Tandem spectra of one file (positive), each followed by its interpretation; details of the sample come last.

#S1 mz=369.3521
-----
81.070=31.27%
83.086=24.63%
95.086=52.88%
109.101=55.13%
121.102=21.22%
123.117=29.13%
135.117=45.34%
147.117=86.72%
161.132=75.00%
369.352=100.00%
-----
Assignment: Ion formula C27H45+; adduct and structure open. Retention 0.0 min.
Peak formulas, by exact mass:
  369.352 = C27H45+ precursor
  161.132 = C12H17+
  147.117 = C11H15+
  135.117 = C10H15+
  123.117 = C9H15+
  121.102 = C9H13+
  109.101 = C8H13+
  95.086 = C7H11+
  83.086 = C6H11+
  81.070 = C6H9+

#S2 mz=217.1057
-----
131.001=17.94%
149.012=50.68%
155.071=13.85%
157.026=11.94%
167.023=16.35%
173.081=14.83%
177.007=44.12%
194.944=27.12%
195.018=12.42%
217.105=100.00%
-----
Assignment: Not annotated. Retention 0.1 min.

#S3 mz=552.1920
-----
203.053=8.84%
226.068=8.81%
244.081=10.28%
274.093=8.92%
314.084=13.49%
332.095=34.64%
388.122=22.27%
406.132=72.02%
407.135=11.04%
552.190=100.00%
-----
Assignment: C20H35NO15, [M+Na]+: Glycan H-Trisaccharide or an isomer (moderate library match). CC(=O)NC1C(O)OC(CO)C(OC2OC(CO)C(O)C(O)C2OC2OC(C)C(O)C(O)C2O)C1O Alternative with the same formula: Glycan Le-X Trisaccharide (CC(=O)NC1C(O)OC(CO)C(OC2OC(CO)C(O)C(O)C2O)C1OC1OC(C)C(O)C(O)C1O). Retention 0.3 min.
Peak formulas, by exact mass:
  552.190 = C20H35NNaO15+ precursor
  406.132 = C14H25NNaO11+
  388.122 = C14H23NNaO10+
  226.068 = C8H13NNaO5+
  203.053 = C6H12NaO6+

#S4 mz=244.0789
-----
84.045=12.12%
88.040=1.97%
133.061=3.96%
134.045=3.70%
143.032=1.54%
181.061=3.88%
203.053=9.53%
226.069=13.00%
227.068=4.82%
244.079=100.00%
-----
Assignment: Ion C8H15NNaO6+, likely [M+Na]+ of C8H15NO6; structure open. Retention 0.3 min.
Peak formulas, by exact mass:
  244.079 = C8H15NNaO6+ precursor
  226.069 = C8H13NNaO5+ (H2O lost)
  203.053 = C6H12NaO6+ (C2H3N lost)
  143.032 = C4H8NaO4+
  134.045 = C4H8NO4+
  88.040 = C3H6NO2+
  84.045 = C4H6NO+

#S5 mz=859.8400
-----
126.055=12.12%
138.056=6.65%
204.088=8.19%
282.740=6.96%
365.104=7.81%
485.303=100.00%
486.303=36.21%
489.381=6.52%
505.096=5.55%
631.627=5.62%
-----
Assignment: Unassigned. Retention 0.3 min.

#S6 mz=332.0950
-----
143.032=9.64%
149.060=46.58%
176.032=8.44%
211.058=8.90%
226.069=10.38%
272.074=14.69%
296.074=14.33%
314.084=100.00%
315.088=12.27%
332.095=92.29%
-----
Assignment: Ion formula C11H19NNaO9+; adduct and structure open. Retention 0.3 min.
Peak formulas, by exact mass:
  332.095 = C11H19NNaO9+ precursor
  314.084 = C11H17NNaO8+ (H2O lost)
  272.074 = C9H15NNaO7+ (C2H4O2 lost)
  226.069 = C8H13NNaO5+
  211.058 = C8H12NaO5+
  149.060 = C9H9O2+
  143.032 = C4H8NaO4+

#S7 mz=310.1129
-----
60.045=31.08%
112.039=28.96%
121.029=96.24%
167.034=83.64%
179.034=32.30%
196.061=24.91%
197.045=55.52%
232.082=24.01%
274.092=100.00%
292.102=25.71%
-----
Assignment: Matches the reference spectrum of N-acetylneuraminate. Formula C11H19NO9, ion [M+H]+, structure CC(O)=NC1C(O)CC(O)(C(=O)O)OC1C(O)C(O)CO. The spectrum does not separate it from Aceneuramic acid (CC(=O)NC(C(O)CC(=O)C(=O)O)C(O)C(O)C(O)CO). Retention 0.3 min.
Peak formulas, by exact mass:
  292.102 = C11H18NO8+ (H2O lost)
  274.092 = C11H16NO7+ (2 H2O lost)
  232.082 = C9H14NO6+ (C2H6O3 lost)
  197.045 = C9H9O5+
  196.061 = C9H10NO4+
  179.034 = C9H7O4+
  167.034 = C8H7O4+
  121.029 = C7H5O2+
  112.039 = C5H6NO2+
  60.045 = C2H6NO+

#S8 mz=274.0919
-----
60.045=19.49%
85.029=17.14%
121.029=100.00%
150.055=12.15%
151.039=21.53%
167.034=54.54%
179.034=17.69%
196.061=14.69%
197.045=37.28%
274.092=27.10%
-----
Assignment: Ion formula C11H16NO7+; adduct and structure open. Retention 0.3 min.
Peak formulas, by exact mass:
  274.092 = C11H16NO7+ precursor
  197.045 = C9H9O5+ (C2H7NO2 lost)
  196.061 = C9H10NO4+ (C2H6O3 lost)
  179.034 = C9H7O4+ (C2H9NO3 lost)
  167.034 = C8H7O4+
  151.039 = C8H7O3+
  150.055 = C8H8NO2+
  121.029 = C7H5O2+
  85.029 = C4H5O2+
  60.045 = C2H6NO+

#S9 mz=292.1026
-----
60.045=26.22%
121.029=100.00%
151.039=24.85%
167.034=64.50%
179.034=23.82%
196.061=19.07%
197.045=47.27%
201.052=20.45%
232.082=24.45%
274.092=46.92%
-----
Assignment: Ion formula C11H18NO8+; adduct and structure open. Retention 0.3 min.
Peak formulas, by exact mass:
  274.092 = C11H16NO7+ (H2O lost)
  232.082 = C9H14NO6+ (C2H4O2 lost)
  197.045 = C9H9O5+ (C2H9NO3 lost)
  196.061 = C9H10NO4+ (C2H8O4 lost)
  179.034 = C9H7O4+
  167.034 = C8H7O4+
  151.039 = C8H7O3+
  121.029 = C7H5O2+
  60.045 = C2H6NO+

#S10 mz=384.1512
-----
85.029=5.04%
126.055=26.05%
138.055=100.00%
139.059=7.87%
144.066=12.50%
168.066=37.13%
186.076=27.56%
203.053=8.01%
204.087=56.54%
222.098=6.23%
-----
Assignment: Gal.beta.1-4GlcNAc, CC(=O)NC1C(O)OC(CO)C(OC2OC(CO)C(O)C(O)C2O)C1O or a close isomer (C14H25NO11, [M+H]+). Likely class: Organooxygen compounds. Retention 0.3 min.
Candidates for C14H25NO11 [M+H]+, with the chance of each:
  Gal.beta.1-4GlcNAc, CC(=O)NC1C(O)OC(CO)C(OC2OC(CO)C(O)C(O)C2O)C1O 0.27
  Glycan Lacto-N-biose, CC(=O)NC1C(O)OC(CO)C(O)C1OC1OC(CO)C(O)C(O)C1O 0.14
  beta-Galp-(1->6)-GlcNAcp, CC(=O)NC1C(O)OC(COC2OC(CO)C(O)C(O)C2O)C(O)C1O 0.07
  beta-GalpNAc-(1->2)-Galp, CC(=O)NC1C(OC2C(O)OC(CO)C(O)C2O)OC(CO)C(O)C1O 0.03
  something else 0.49
Peak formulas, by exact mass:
  222.098 = C8H16NO6+
  204.087 = C8H14NO5+
  186.076 = C8H12NO4+
  168.066 = C8H10NO3+
  144.066 = C6H10NO3+
  138.055 = C7H8NO2+
  126.055 = C6H8NO2+
  85.029 = C4H5O2+

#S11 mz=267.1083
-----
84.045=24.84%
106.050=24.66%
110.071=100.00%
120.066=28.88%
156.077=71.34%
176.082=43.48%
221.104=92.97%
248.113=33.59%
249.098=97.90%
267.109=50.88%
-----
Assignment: Ion formula C11H15N4O4+; adduct and structure open. Retention 0.3 min.
Candidates, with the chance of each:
  O=C1CCC(C(=O)NC(Cc2cnc[nH]2)C(=O)O)N1 as [M+H]+ 0.06
  Glutamylhistidine, NC(CCC(=O)O)C(=O)NC(Cc1c[nH]cn1)C(=O)O as [M+H-H2O]+ 0.06
  something else 0.88
Peak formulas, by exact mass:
  267.109 = C11H15N4O4+ precursor
  249.098 = C11H13N4O3+ (H2O lost)
  221.104 = C10H13N4O2+ (CH2O2 lost)
  176.082 = C9H10N3O+ (C2H5NO3 lost)
  156.077 = C6H10N3O2+
  120.066 = C4H10NO3+
  110.071 = C5H8N3+
  106.050 = C3H8NO3+
  84.045 = C4H6NO+

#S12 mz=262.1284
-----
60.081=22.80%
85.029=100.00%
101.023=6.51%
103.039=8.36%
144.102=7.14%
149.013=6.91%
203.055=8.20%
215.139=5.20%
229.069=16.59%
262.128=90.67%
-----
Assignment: Fragments are those of a acylcarnitine. Mass fits CAR 4:1;O2, C11H19NO6, as [M+H]+. Retention 0.4 min.
Peak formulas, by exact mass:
  262.128 = C11H20NO6+ precursor
  203.055 = C8H11O6+ (C3H9N lost)
  144.102 = C7H14NO2+
  103.039 = C4H7O3+
  101.023 = C4H5O3+
  85.029 = C4H5O2+
  60.081 = C3H10N+

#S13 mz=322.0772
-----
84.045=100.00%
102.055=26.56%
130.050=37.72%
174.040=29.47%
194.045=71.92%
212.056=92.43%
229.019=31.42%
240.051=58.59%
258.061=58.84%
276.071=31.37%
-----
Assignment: Ion C11H16NO10+, likely [M+H]+ of C11H15NO10; structure open. Likely class: Carboxylic acids and derivatives. Retention 0.4 min.
Candidates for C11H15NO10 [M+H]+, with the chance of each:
  O=C(O)CCC(NC(=O)CC(O)(CC(=O)O)C(=O)O)C(=O)O 0.30
  O=C(O)CCC(NC(=O)C(O)(CC(=O)O)CC(=O)O)C(=O)O 0.23
  NC(CCC(=O)O)C(=O)OC(CC(=O)O)(CC(=O)O)C(=O)O 0.05
  something else 0.42
Peak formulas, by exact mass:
  276.071 = C10H14NO8+ (CH2O2 lost)
  258.061 = C10H12NO7+ (CH2O2 + H2O lost)
  240.051 = C10H10NO6+ (CH6O4 lost)
  229.019 = C5H9O10+ (C6H7N lost)
  212.056 = C9H10NO5+
  194.045 = C9H8NO4+
  174.040 = C6H8NO5+
  130.050 = C5H8NO3+
  102.055 = C4H8NO2+
  84.045 = C4H6NO+

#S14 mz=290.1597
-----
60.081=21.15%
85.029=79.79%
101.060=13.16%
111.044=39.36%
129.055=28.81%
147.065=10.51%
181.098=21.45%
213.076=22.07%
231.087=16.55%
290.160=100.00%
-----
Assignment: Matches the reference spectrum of CAR 6:1;O2: C13H23NO6, ion [M+H]+. Retention 0.5 min.
Peak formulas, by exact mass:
  290.160 = C13H24NO6+ precursor
  231.087 = C10H15O6+ (C3H9N lost)
  213.076 = C10H13O5+ (C3H11NO lost)
  129.055 = C6H9O3+
  111.044 = C6H7O2+
  101.060 = C5H9O2+
  85.029 = C4H5O2+
  60.081 = C3H10N+

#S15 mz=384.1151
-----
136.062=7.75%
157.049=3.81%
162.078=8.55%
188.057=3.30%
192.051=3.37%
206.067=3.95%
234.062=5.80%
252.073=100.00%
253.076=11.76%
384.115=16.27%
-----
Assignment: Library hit: S-N6-succinyladenosine; C14H17N5O8; [M+H]+; O=C(O)CC(Nc1ncnc2c1ncn2C1OC(CO)C(O)C1O)C(=O)O. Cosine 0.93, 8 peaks. Retention 0.7 min.
Peak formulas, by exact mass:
  384.115 = C14H18N5O8+ precursor
  252.073 = C9H10N5O4+ (piece *n1cnc2c(NC(CC(=O)O)C(=O)O)ncnc21)
  188.057 = C8H6N5O+
  162.078 = C7H8N5+
  136.062 = C5H6N5+ protonated adenine

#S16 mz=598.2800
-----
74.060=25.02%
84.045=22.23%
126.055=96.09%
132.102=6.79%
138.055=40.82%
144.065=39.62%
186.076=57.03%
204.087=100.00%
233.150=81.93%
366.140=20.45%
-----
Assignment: Ion C24H44N3O14+, likely [M+H]+ of C24H43N3O14; structure open. Retention 0.7 min.
Candidates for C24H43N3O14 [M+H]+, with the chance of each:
  CCC(C)C(NC(=O)C(N)C(C)OC1OC(CO)C(O)C(OC2OC(CO)C(O)C(O)C2O)C1NC(C)=O)C(=O)O (in silico) 0.08
  CC(=O)NC1C(OC(C)C(N)C(=O)NC(CC(C)C)C(=O)O)OC(CO)C(O)C1OC1OC(CO)C(O)C(O)C1O (in silico) 0.04
  something else 0.88
Peak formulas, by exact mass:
  366.140 = C14H24NO10+
  233.150 = C10H21N2O4+
  204.087 = C8H14NO5+
  186.076 = C8H12NO4+
  144.065 = C6H10NO3+
  138.055 = C7H8NO2+
  132.102 = C6H14NO2+
  126.055 = C6H8NO2+
  84.045 = C4H6NO+
  74.060 = C3H8NO+

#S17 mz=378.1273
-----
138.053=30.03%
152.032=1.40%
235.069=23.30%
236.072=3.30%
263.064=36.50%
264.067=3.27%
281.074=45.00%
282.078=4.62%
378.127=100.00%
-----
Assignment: Ion C15H21N3NaO7+, likely [M+Na]+ of C15H21N3O7; structure open. Retention 1.0 min.
Candidates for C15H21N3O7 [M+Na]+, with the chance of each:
  O=C(O)CCC(NC(=O)C1CCC(=O)N1)C(=O)N1CCCC1C(=O)O (in silico) 0.20
  something else 0.80
Peak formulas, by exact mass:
  378.127 = C15H21N3NaO7+ precursor
  281.074 = C10H14N2NaO6+ (C5H7NO lost)
  263.064 = C10H12N2NaO5+
  235.069 = C9H12N2NaO4+
  138.053 = C5H9NNaO2+

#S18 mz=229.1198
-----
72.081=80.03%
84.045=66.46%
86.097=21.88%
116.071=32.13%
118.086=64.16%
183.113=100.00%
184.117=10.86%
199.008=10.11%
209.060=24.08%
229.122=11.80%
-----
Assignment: Ion C10H17N2O4+, likely [M+H]+ of C10H16N2O4; structure open. Retention 1.1 min.
Candidates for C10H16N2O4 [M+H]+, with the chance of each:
  Pyroglutamylvaline, CC(C)C(NC(=O)C1CCC(=O)N1)C(=O)O 0.14
  something else 0.86
Peak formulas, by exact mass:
  183.113 = C9H15N2O2+ (CH2O2 lost)
  118.086 = C5H12NO2+
  116.071 = C5H10NO2+
  86.097 = C5H12N+
  84.045 = C4H6NO+
  72.081 = C4H10N+

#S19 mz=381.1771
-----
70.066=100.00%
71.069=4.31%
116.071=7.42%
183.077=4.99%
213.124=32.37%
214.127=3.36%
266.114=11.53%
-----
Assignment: Ion C17H25N4O6+, likely [M+H]+ of C17H24N4O6; structure open. Likely class: Polypeptides. Retention 1.4 min.
Candidates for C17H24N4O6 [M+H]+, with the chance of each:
  O=C1CCC(C(=O)NCC(=O)N2CCCC2C(=O)N2CCCC2C(=O)O)N1 (in silico) 0.20
  something else 0.80
Peak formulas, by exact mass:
  266.114 = C12H16N3O4+
  213.124 = C10H17N2O3+
  183.077 = C8H11N2O3+
  116.071 = C5H10NO2+
  70.066 = C4H8N+

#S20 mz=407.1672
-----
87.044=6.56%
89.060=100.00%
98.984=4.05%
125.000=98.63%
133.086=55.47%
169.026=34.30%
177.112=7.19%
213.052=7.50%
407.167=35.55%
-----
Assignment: Ion C14H32O11P+, likely [M+H]+ of C14H31O11P; structure open. Likely class: Organic phosphoric acids and derivatives. Retention 1.4 min.
Candidates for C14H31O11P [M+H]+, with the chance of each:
  O=P(O)(O)OCCOCCOCCOCCOCCOCCOCCO (in silico) 0.20
  something else 0.80
Peak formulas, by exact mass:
  407.167 = C14H32O11P+ precursor
  213.052 = C6H14O6P+
  177.112 = C8H17O4+
  169.026 = C4H10O5P+
  125.000 = C2H6O4P+
  98.984 = H4O4P+
  89.060 = C4H9O2+
  87.044 = C4H7O2+

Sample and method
Source: Homo sapiens
MS platform: Q Exactive
Extract: ethanol-water (9:1)
Method: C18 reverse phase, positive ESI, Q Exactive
Material: feces
Time: day 4
